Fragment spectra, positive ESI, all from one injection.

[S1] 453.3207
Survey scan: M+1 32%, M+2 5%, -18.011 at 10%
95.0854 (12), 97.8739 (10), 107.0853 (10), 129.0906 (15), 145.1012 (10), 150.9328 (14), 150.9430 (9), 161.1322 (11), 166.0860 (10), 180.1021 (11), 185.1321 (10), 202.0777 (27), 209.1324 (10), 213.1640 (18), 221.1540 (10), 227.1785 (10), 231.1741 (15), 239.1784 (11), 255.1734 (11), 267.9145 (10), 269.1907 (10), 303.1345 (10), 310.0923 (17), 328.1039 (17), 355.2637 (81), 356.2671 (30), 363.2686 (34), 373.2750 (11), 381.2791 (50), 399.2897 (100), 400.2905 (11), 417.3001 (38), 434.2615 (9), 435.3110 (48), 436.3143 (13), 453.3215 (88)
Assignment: Tentative composition C26H45O6+. Likely class: Steroids and steroid derivatives. Estimated probability 0.82. It comes off at 866 s. Collision energy 25.

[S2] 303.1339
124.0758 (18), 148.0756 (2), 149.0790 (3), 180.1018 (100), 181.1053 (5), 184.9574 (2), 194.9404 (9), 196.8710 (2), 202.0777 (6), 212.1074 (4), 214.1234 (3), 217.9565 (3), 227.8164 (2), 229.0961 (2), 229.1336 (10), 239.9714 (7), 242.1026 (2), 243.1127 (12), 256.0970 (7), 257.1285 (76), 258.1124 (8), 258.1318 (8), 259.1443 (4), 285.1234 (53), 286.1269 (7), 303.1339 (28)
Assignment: C16H19N2O4+; most likely C16H18N2O4 as [M+H]+. No structure assigned. Estimated probability 0.91. It comes off at 862 s. Collision energy 25.
Ranked candidates for C16H18N2O4 [M+H]+: C=CC1=C(C)C(=CC2=C(C)C(CCC(=O)O)C(=O)N2)NC1=O: 0.13; none of these: 0.87

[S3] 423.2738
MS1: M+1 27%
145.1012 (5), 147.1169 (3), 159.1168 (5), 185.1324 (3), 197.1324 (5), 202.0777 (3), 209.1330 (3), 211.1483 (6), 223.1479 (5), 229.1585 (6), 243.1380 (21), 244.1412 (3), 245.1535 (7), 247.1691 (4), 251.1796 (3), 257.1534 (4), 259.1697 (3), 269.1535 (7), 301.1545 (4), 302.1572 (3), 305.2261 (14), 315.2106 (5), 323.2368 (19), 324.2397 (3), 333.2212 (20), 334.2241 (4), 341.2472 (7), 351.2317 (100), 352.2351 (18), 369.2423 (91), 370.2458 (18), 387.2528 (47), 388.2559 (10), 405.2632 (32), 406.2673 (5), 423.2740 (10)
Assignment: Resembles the [M+H]+ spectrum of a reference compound (CCC(CO)OC(=O)CCC(C)C1CCC2C3C(=O)CC4CC(O)CCC4(C)C3CC(=O)C12C, m/z 477.3211); the precursor differs by -C4H6. Likely C24H38O6, observed as [M+H]+. The formula is firmer than the structure. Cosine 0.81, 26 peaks. It comes off at 861 s. Collision energy 25.

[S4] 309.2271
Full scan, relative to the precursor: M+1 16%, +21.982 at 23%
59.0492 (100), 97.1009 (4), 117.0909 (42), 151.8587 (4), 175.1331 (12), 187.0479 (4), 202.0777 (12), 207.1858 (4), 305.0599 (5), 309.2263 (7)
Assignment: C15H33O6+; most likely C15H32O6 as [M+H]+. No structure assigned. Estimated probability 0.99. It comes off at 864 s. Collision energy 25.
Ranked candidates for C15H32O6 [M+H]+: PPG (5), CC(O)COC(C)COC(C)COC(C)COC(C)CO: 0.30; none of these: 0.70

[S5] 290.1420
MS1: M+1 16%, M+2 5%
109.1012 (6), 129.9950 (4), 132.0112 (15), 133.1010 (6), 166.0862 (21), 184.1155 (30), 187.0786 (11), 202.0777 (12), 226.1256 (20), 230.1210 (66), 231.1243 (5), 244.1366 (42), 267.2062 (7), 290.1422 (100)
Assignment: Tentative composition C13H24NO4S+. Estimated probability 0.71. It comes off at 865 s. Collision energy 25.

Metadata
Species: Homo sapiens
Mass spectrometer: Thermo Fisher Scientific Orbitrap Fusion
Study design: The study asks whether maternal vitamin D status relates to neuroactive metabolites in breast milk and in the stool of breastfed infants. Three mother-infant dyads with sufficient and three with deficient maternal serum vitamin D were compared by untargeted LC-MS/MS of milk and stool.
Clinical group: maternal vitamin D sufficient (25-D >45 ng/mL)
Extract: methanol
Material: infant stool
Run details: sample source: Infant Stool MS Ionization; chromatography: Reversed phase; Phenomenex Luna C18 (100 mm x 1 mm, 3-micron, 100 angstrom Pore)
Project: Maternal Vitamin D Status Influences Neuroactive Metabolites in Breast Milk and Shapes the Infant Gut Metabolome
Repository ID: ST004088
